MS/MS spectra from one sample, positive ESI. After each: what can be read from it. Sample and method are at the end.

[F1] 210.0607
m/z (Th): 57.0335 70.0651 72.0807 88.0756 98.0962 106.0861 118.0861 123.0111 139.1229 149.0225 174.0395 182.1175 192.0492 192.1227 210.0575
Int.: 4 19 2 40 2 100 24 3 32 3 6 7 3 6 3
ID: Ion formula C6H12NO7+; adduct and structure open. This ion alone may not settle the call. Eluted at 8.0 min. Energy setting: 40.

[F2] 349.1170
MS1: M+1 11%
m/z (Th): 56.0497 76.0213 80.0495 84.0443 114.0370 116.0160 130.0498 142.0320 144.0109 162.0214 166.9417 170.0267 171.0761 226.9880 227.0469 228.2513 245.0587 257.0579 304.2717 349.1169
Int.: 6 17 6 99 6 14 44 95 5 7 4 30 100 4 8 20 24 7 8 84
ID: Main product ions: 245.0587 C9H13N2O4S+, 171.0761 C7H11N2O3+, 170.0267 C7H8NO2S+, 142.0320 C6H8NOS+, 130.0498 C5H8NO3+, 84.0443 C4H6NO+. C12H21N4O6S+; most likely C12H20N4O6S as [M+H]+. No structure assigned. Likely class: Carboxylic acids and derivatives. Eluted at 8.0 min. Energy setting: 40.

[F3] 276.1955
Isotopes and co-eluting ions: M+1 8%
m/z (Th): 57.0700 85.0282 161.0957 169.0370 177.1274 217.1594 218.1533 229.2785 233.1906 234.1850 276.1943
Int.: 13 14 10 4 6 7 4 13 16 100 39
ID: Assigned ions: 234.1850 C15H24NO+, 233.1906 C16H25O+. Ion formula C17H26NO2+; adduct and structure open. Eluted at 8.0 min. Energy setting: 40.

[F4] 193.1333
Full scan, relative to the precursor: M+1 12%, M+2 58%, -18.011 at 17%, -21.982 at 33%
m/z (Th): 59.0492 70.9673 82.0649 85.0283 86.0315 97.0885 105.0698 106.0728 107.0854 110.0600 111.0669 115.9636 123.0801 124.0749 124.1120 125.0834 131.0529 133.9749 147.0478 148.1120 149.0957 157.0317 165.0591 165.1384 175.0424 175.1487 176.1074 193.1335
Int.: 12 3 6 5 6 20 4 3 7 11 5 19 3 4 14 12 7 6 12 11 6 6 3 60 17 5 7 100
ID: Assigned ions: 165.1384 C10H17N2+, 124.1120 C8H14N+, 59.0492 C3H7O+. Ion formula C11H17N2O+; adduct and structure open. Eluted at 8.0 min. Energy setting: 40.

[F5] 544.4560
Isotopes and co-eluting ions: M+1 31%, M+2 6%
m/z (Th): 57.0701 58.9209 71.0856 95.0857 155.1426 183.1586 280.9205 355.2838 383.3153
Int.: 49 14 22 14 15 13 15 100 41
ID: C31H62NO6+; most likely C31H58O6 as [M+NH4]+. No structure assigned. Likely class: Glycerolipids. Eluted at 8.0 min. Energy setting: 40.

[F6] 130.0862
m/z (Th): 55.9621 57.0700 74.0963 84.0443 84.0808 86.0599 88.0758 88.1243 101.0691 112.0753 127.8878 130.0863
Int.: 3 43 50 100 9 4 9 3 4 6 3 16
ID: Assigned ions: 84.0443 C4H6NO+, 74.0963 C4H12N+. C6H12NO2+; most likely C6H11NO2 as [M+H]+. No structure assigned. Eluted at 8.0 min. Energy setting: 40.
Possible structures for C6H11NO2 [M+H]+ (probability): Pipecolic acid, O=C(O)C1CCCCN1: 36%; N-(2-methylpropyl)-2-oxoacetamide, CC(C)CNC(=O)C=O: 4%; other: 60%

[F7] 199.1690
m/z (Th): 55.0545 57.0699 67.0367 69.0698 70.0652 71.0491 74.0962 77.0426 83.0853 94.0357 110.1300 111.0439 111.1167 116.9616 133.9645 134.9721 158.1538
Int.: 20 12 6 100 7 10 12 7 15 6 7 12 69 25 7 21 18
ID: Ion formula C12H23O2+; adduct and structure open. May be an in-source fragment. Eluted at 8.0 min. Energy setting: 40.

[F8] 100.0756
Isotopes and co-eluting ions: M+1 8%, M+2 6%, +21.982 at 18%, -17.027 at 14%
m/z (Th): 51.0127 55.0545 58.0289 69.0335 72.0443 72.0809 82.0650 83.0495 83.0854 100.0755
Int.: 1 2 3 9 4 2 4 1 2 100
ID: Peaks explained: 82.0650 C5H8N+, 72.0809 C4H10N+, 72.0443 C3H6NO+, 69.0335 C4H5O+, 58.0289 C2H4NO+, 55.0545 C4H7+. Ion formula C5H10NO+; adduct and structure open. Eluted at 8.0 min. Energy setting: 40.

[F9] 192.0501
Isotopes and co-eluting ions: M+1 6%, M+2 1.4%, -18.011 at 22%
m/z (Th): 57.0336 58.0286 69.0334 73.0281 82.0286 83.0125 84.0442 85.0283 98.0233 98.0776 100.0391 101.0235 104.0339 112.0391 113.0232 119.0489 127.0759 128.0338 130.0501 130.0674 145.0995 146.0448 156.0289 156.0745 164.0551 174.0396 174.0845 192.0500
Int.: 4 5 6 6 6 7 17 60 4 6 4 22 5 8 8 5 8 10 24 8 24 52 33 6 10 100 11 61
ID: Fragment formulas: 174.0396 C6H8NO5+, 146.0448 C5H8NO4+, 85.0283 C4H5O2+. Ion formula C6H10NO6+; adduct and structure open. Eluted at 8.0 min. Energy setting: 40.

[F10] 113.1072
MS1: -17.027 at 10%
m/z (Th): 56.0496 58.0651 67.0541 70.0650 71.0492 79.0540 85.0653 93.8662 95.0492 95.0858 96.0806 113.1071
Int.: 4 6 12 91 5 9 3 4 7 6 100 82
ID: Main product ions: 96.0806 C6H10N+, 70.0650 C4H8N+, 67.0541 C5H7+, 58.0651 C3H8N+. Ion formula C6H13N2+; adduct and structure open. Eluted at 8.0 min. Energy setting: 40.

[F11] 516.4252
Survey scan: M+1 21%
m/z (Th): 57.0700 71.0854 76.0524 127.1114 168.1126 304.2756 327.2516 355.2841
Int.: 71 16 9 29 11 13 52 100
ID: Fragments: 355.2841 C21H39O4+, 327.2516 C19H35O4+, 127.1114 C8H15O+, 57.0700 C4H9+. Ion formula C29H58NO6+; adduct and structure open. Likely class: Glycerolipids. Eluted at 8.0 min. Energy setting: 40.

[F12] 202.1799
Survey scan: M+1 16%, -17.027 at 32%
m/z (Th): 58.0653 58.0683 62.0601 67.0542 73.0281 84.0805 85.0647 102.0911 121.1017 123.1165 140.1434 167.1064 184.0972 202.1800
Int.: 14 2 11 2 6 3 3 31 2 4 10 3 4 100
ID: C11H24NO2+; most likely C11H23NO2 as [M+H]+. No structure assigned. Eluted at 8.0 min. Energy setting: 40.
Possible structures for C11H23NO2 [M+H]+ (probability): 4-Hydroxy-1-(2-hydroxyethyl)-2,2,6,6-tetramethylpiperidine, CC1(C)CC(O)CC(C)(C)N1CCO: 36%; 1-(1-hydroxyethyl)-2,2,6,6-tetramethylpiperidin-4-ol, CC(O)N1C(C)(C)CC(O)CC1(C)C: 27%; other: 37%

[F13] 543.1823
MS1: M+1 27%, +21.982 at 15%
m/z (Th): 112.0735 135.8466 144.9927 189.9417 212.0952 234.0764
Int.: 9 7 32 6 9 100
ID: No annotation. Eluted at 8.0 min. Energy setting: 40.

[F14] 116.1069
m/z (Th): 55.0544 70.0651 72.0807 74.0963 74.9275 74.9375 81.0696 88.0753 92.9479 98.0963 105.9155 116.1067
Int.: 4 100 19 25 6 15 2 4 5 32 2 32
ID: Ion formula C6H14NO+; adduct and structure open. Eluted at 8.1 min. Energy setting: 40.

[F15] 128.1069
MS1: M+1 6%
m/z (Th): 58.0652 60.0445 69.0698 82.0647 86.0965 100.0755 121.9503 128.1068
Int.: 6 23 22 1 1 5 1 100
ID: Ion formula C7H14NO+; adduct and structure open. Eluted at 8.1 min. Energy setting: 40.

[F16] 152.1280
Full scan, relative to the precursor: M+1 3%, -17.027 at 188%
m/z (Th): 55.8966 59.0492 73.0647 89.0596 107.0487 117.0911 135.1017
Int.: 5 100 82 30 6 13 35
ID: C6H18NO3+; most likely C6H14O3 as [M+NH4]+. No structure assigned. Likely class: Organooxygen compounds. Eluted at 8.1 min. Energy setting: 40.

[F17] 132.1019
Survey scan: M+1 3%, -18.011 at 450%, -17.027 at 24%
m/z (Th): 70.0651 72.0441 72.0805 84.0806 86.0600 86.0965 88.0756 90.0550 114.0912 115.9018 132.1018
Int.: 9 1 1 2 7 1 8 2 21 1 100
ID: Formula C6H13NO2, ion [M+H]+. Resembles 4-(2-Hydroxyethyl)morpholine (OCCN1CCOCC1) but not peak for peak; possibly an isomer. Eluted at 8.1 min. Energy setting: 40.

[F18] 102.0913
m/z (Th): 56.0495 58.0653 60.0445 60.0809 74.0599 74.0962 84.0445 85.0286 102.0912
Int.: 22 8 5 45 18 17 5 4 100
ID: Ion formula C5H12NO+; adduct and structure open. Likely class: Carboxylic acids and derivatives. May be an in-source fragment. Eluted at 8.1 min. Energy setting: 40.

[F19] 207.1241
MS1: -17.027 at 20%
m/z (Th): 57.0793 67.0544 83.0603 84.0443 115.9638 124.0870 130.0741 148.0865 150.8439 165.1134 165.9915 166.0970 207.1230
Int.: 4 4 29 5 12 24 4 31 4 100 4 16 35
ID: Peaks explained: 165.1134 C8H13N4+, 148.0865 C8H10N3+, 124.0870 C6H10N3+, 83.0603 C4H7N2+. Ion formula C10H15N4O+; adduct and structure open. Eluted at 8.1 min. Energy setting: 40.

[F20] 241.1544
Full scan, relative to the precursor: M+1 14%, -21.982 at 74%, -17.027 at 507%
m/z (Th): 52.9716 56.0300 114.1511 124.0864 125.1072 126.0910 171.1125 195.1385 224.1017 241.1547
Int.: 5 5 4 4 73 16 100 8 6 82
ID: Assigned ions: 171.1125 C8H15N2O2+, 126.0910 C7H12NO+, 125.1072 C7H13N2+. Ion formula C12H21N2O3+; adduct and structure open. Likely class: Carboxylic acids and derivatives. Eluted at 8.1 min. Energy setting: 40.

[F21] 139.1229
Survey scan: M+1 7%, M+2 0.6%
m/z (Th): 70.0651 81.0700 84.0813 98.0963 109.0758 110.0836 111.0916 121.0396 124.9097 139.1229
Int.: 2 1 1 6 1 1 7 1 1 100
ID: Peaks explained: 111.0916 C6H11N2+, 98.0963 C6H12N+, 70.0651 C4H8N+. Ion formula C8H15N2+; adduct and structure open. Eluted at 8.1 min. Energy setting: 40.

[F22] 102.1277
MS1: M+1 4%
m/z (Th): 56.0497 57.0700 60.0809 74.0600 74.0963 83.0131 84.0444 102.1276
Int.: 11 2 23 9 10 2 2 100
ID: Ion formula C6H16N+; adduct and structure open. Likely class: Organonitrogen compounds. Eluted at 8.1 min. Energy setting: 40.

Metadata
Mass spectrometer: Thermo Q Exactive HF-X Orbitrap
Run type: pooled QC
Method: data-dependent MS/MS, positive mode
This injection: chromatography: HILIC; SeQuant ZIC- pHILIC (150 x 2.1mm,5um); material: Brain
Project: Balancing brain metabolic states during sickness and recovery sleep
